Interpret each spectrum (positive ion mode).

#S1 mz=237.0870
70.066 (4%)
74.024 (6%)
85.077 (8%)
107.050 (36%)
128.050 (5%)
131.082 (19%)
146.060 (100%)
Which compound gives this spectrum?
Ion formula C11H13N2O4+; adduct and structure open. Energy setting: 27.5.
Fragment ions: 146.060 C9H8NO+ (loss of C2H5NO3); 128.050 C9H6N+; 107.050 C7H7O+; 85.077 C4H9N2+; 74.024 C2H4NO2+; 70.066 C4H8N+
Candidates for C11H12N2O4 [M+H]+, with the chance of each: 3-(3-hydroxy-2-oxo-2,3-dihydro-1H-indol-3-yl)-alanine, NC(CC1(O)C(=O)Nc2ccccc21)C(=O)O 0.33; O=C(O)C(Cc1c[nH]c2ccc(O)cc12)NO 0.06; Formylkynurenine, NC(CC(=O)c1ccccc1NC=O)C(=O)O 0.04; something else 0.57

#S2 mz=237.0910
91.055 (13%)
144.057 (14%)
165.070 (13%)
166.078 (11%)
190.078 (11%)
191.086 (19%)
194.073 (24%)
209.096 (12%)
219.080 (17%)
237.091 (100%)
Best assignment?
Ion formula C16H13O2+; adduct and structure open. Energy setting: 27.5.
Fragment ions: 237.091 C16H13O2+ precursor; 219.080 C16H11O+ (loss of H2O); 209.096 C15H13O+ (loss of CO); 194.073 C14H10O+•; 191.086 C15H11+ (loss of CH2O2); 190.078 C15H10+•; 166.078 C13H10+•; 165.070 C13H9+ (loss of C3H4O2); 144.057 C10H8O+•; 91.055 C7H7+

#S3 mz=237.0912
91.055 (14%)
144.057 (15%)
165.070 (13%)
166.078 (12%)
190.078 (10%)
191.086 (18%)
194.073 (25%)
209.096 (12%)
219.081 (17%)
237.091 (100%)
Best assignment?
Ion formula C16H13O2+; adduct and structure open. Energy setting: 27.5.
Fragment ions: 237.091 C16H13O2+ precursor; 219.081 C16H11O+ (loss of H2O); 209.096 C15H13O+ (loss of CO); 194.073 C14H10O+•; 191.086 C15H11+ (loss of CH2O2); 190.078 C15H10+•; 166.078 C13H10+•; 165.070 C13H9+ (loss of C3H4O2); 144.057 C10H8O+•; 91.055 C7H7+

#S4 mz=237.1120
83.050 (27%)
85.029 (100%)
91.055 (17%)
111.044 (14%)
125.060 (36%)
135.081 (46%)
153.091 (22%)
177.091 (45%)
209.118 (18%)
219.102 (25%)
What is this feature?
Ion C13H17O4+, likely [M+H]+ of C13H16O4; structure open. Energy setting: 27.5.
Fragment ions: 219.102 C13H15O3+ (loss of H2O); 209.118 C12H17O3+ (loss of CO); 177.091 C11H13O2+ (loss of C2H4O2); 153.091 C9H13O2+ (loss of C4H4O2); 135.081 C9H11O+; 125.060 C7H9O2+; 111.044 C6H7O2+; 91.055 C7H7+; 85.029 C4H5O2+; 83.050 C5H7O+
Candidates for C13H16O4 [M+H]+, with the chance of each: CC1(C)CC(=O)C2=C(C1)OC1OC(=O)CC21C 0.08; CC1(C)CC(=O)C2=C(C1)OC1(C)OC(=O)CC21 0.05; something else 0.87

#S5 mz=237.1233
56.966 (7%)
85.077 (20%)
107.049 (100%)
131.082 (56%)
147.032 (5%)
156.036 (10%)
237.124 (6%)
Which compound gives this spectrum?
Ion C12H17N2O3+, likely [M+H]+ of C12H16N2O3; structure open. Energy setting: 27.5.
Fragment ions: 237.124 C12H17N2O3+ precursor; 131.082 C5H11N2O2+; 107.049 C7H7O+; 85.077 C4H9N2+

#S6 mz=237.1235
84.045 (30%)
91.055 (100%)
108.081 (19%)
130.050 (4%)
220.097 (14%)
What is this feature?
Ion C12H17N2O3+, likely [M+H]+ of C12H16N2O3; structure open. Energy setting: 27.5.
Fragment ions: 220.097 C12H14NO3+ (loss of NH3); 130.050 C5H8NO3+; 108.081 C7H10N+; 91.055 C7H7+; 84.045 C4H6NO+
Candidates for C12H16N2O3 [M+H]+, with the chance of each: 2-amino-5-(benzylamino)-5-oxopentanoic acid, NC(CCC(=O)NCc1ccccc1)C(=O)O (in silico) 0.22; something else 0.78

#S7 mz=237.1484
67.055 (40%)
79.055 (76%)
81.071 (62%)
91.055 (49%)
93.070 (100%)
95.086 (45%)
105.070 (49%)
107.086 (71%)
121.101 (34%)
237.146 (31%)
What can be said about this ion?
Ion formula C14H21O3+; adduct and structure open. Energy setting: 27.5.
Fragment ions: 237.146 C14H21O3+ precursor; 121.101 C9H13+; 107.086 C8H11+; 105.070 C8H9+; 95.086 C7H11+; 93.070 C7H9+; 91.055 C7H7+; 81.071 C6H9+; 79.055 C6H7+; 67.055 C5H7+

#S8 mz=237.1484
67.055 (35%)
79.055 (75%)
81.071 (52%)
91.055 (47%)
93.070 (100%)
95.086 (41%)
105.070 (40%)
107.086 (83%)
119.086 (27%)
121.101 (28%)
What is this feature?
Ion formula C14H21O3+; adduct and structure open. Energy setting: 27.5.
Fragment ions: 121.101 C9H13+; 119.086 C9H11+; 107.086 C8H11+; 105.070 C8H9+; 95.086 C7H11+; 93.070 C7H9+; 91.055 C7H7+; 81.071 C6H9+; 79.055 C6H7+; 67.055 C5H7+

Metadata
Species named by the depositors: Cucurbita moschata
Acquired on: Q Exactive
Project: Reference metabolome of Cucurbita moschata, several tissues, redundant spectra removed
